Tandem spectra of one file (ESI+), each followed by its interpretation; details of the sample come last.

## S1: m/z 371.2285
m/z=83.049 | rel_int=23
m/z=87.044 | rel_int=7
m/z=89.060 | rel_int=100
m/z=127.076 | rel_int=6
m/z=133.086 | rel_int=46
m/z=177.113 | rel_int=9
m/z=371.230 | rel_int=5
Ion formula C16H35O9+; adduct and structure open. Estimated probability 0.99. It comes off at 2.4 min.
Peak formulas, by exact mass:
83.049: C5H7O+
87.044: C4H7O2+
89.060: C4H9O2+
127.076: C7H11O2+
133.086: C6H13O3+
177.113: C8H17O4+
371.230: C16H35O9+ precursor

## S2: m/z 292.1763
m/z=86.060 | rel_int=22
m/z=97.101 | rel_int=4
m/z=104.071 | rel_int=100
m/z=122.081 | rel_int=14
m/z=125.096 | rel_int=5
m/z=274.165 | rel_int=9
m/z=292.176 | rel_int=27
C13H26NO6+; most likely C13H25NO6 as [M+H]+. No structure assigned. Estimated probability 0.97. It comes off at 2.4 min.
Peak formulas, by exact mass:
86.060: C4H8NO+
97.101: C7H13+
104.071: C4H10NO2+
122.081: C4H12NO3+
125.096: C8H13O+
274.165: C13H24NO5+
292.176: C13H26NO6+ precursor
Candidates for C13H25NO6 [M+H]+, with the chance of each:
O=C(O)CCCCCCCC(=O)NC(CO)(CO)CO (in silico) (0.20)
other (0.80)

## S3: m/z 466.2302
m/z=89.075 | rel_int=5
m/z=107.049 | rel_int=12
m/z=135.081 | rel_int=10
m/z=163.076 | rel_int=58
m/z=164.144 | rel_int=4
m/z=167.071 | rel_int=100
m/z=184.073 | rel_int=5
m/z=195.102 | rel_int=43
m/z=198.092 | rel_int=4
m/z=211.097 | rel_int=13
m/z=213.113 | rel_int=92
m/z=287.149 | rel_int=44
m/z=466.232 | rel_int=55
C20H36NO11+; most likely C20H32O11 as [M+NH4]+. No structure assigned. Estimated probability 0.98. It comes off at 2.4 min.
Peak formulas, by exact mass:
107.049: C7H7O+
135.081: C9H11O+
163.076: C10H11O2+
164.144: C11H18N+
167.071: C9H11O3+
195.102: C11H15O3+
198.092: C13H12NO+
211.097: C11H15O4+
213.113: C11H17O4+
287.149: C14H23O6+
466.232: C20H36NO11+ precursor
Candidates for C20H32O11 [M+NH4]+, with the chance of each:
COc1cc(CCCO)cc(OC)c1OC(CO)COC1OC(CO)C(O)C(O)C1O (in silico) (0.14)
COc1cc(OC(CO)COC2OC(CO)C(O)C(O)C2O)c(OC)cc1CCCO (0.06)
other (0.80)

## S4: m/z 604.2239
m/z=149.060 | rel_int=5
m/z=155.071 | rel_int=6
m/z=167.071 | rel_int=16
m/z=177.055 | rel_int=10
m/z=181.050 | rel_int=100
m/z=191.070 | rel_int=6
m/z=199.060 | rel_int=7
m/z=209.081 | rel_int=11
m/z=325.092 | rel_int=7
C26H38NO15+; most likely C26H34O15 as [M+NH4]+. No structure assigned. Class: Tannins. Estimated probability 0.98. It comes off at 2.4 min.
Peak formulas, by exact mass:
149.060: C9H9O2+
155.071: C8H11O3+
167.071: C9H11O3+
177.055: C10H9O3+
181.050: C9H9O4+
191.070: C11H11O3+
199.060: C9H11O5+
209.081: C11H13O4+
325.092: C15H17O8+
Candidates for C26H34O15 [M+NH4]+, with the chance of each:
COc1cc(C(=O)OCC2OC(OC(CO)C(O)c3cc(OC)c(O)c(OC)c3)C(O)C(O)C2O)cc(OC)c1O (0.45)
COc1cc(C(=O)OCC2OC(Oc3c(OC)cc(C(O)C(O)CO)cc3OC)C(O)C(O)C2O)cc(OC)c1O (in silico) (0.10)
other (0.45)

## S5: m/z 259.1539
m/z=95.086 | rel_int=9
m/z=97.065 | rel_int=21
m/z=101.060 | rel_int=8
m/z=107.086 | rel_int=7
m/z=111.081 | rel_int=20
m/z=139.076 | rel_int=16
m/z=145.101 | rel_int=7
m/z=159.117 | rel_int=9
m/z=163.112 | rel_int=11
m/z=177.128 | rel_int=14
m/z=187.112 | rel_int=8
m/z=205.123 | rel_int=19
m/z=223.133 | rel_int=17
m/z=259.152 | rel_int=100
Unassigned. It comes off at 2.5 min.

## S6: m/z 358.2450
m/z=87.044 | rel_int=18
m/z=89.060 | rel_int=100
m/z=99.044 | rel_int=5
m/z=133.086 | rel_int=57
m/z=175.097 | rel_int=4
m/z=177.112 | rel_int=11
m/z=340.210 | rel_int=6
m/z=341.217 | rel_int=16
C15H36NO8+; most likely C15H32O8 as [M+NH4]+. No structure assigned. Estimated probability 0.97. It comes off at 2.5 min.
Peak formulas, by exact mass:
87.044: C4H7O2+
89.060: C4H9O2+
99.044: C5H7O2+
133.086: C6H13O3+
175.097: C8H15O4+
177.112: C8H17O4+
341.217: C15H33O8+
Candidates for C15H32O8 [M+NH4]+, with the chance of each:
COCCOCCOCCOCCOCCOCCOCCO (0.30)
OCCCOCCOCCOCCOCCOCCOCCO (0.19)
CC(O)COCCOCCOCCOCCOCCOCCO (0.17)
CC(CO)OCCOCCOCCOCCOCCOCCO (in silico) (0.03)
other (0.31)

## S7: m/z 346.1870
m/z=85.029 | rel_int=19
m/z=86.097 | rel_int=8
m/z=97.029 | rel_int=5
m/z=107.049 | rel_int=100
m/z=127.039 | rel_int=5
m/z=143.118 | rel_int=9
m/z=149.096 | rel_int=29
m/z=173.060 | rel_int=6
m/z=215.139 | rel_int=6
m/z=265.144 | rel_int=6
Ion formula C16H28NO7+; adduct and structure open. Estimated probability 1.00. It comes off at 2.5 min.
Peak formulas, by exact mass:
85.029: C4H5O2+
97.029: C5H5O2+
107.049: C7H7O+
127.039: C6H7O3+
149.096: C10H13O+
173.060: C11H9O2+
265.144: C15H21O4+

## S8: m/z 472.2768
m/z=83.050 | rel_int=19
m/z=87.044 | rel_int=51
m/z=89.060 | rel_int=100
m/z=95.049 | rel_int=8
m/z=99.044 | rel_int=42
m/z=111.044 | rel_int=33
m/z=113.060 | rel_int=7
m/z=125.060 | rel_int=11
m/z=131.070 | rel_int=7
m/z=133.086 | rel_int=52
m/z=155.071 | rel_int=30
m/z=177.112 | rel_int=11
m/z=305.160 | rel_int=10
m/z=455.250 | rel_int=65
C20H42NO11+; most likely C20H38O11 as [M+NH4]+. No structure assigned. Estimated probability 0.95. It comes off at 2.5 min.
Peak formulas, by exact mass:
83.050: C5H7O+
87.044: C4H7O2+
89.060: C4H9O2+
95.049: C6H7O+
99.044: C5H7O2+
111.044: C6H7O2+
113.060: C6H9O2+
125.060: C7H9O2+
131.070: C6H11O3+
133.086: C6H13O3+
155.071: C8H11O3+
177.112: C8H17O4+
455.250: C20H39O11+
Candidates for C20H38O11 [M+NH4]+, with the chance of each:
OCCOCCOCCOCCOC1COC2C(OCCOCCOCCO)COC12 (in silico) (0.12)
OCCOCCOCCOCCOC=COC=COCCOCCOCCOCCO (in silico) (0.03)
other (0.85)

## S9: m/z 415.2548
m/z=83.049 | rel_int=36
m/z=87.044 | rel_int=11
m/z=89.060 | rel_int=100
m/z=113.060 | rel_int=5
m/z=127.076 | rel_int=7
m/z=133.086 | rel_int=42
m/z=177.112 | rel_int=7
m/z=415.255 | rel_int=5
C18H39O10+; most likely C18H38O10 as [M+H]+. No structure assigned. Estimated probability 0.97. It comes off at 2.6 min.
Peak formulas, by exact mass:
83.049: C5H7O+
87.044: C4H7O2+
89.060: C4H9O2+
113.060: C6H9O2+
127.076: C7H11O2+
133.086: C6H13O3+
177.112: C8H17O4+
415.255: C18H39O10+ precursor

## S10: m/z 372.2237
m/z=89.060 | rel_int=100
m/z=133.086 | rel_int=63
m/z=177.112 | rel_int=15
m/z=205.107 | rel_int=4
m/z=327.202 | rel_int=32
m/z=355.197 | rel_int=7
C15H34NO9+; most likely C15H30O9 as [M+NH4]+. No structure assigned. Estimated probability 0.96. It comes off at 2.6 min.
Peak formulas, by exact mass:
89.060: C4H9O2+
133.086: C6H13O3+
177.112: C8H17O4+
327.202: C14H31O8+
355.197: C15H31O9+
Candidates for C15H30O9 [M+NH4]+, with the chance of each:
O=C(O)CCOCCOCCOCCOCCOCCOCCO (0.43)
COC(=O)COCCOCCOCCOCCOCCOCCO (0.09)
other (0.48)

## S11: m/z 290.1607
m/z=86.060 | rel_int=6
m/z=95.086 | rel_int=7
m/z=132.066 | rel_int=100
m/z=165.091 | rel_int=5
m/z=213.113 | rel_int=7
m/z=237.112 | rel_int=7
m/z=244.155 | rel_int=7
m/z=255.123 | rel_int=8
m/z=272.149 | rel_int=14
Ion formula C13H24NO6+; adduct and structure open. Estimated probability 0.99. It comes off at 2.6 min.
Peak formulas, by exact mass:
86.060: C4H8NO+
95.086: C7H11+
132.066: C5H10NO3+
165.091: C10H13O2+
213.113: C11H17O4+
237.112: C13H17O4+
244.155: C12H22NO4+
255.123: C13H19O5+
272.149: C13H22NO5+

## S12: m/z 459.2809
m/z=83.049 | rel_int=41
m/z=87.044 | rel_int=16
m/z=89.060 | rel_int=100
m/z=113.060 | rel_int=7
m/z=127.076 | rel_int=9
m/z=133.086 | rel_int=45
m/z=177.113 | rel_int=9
Ion formula C20H43O11+; adduct and structure open. Estimated probability 0.94. It comes off at 2.7 min.
Peak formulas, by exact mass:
83.049: C5H7O+
87.044: C4H7O2+
89.060: C4H9O2+
113.060: C6H9O2+
127.076: C7H11O2+
133.086: C6H13O3+
177.113: C8H17O4+

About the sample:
Study organism: Homo sapiens
Mass spectrometer: Q Exactive
Extract: ethanol
Setting: house
Material: surface swab
Project: Homechem LCMS data
Tags: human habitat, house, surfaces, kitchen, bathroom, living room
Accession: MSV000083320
